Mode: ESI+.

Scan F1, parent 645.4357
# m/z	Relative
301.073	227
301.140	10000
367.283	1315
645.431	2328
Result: Unknown. Retention 3.2 min.

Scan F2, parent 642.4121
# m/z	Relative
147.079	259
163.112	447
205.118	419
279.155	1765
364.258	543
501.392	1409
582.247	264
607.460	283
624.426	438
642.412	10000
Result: Lipid: PE 29:4 (C34H60NO8P, [M+H]+). Only the total of carbons and double bonds is known. Retention 3.0 min.
Peak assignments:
163.112: C11H15O+
501.392: C32H53O4+
642.412: C34H61NO8P+ precursor

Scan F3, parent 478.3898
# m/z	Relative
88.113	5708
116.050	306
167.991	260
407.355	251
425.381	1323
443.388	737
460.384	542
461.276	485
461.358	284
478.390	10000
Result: Composition C29H52NO4+; not identified further. Likely class: Steroids and steroid derivatives. Confidence 0.93. Retention 3.1 min.
Peak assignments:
88.113: C5H14N+
478.390: C29H52NO4+ precursor

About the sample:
Organism: Mus musculus
Run details: material: macrophages; genotype: wild type; method: QTOF positive mode; treatment: adipocyte conditioned medium, palmitate + oleate
Dataset: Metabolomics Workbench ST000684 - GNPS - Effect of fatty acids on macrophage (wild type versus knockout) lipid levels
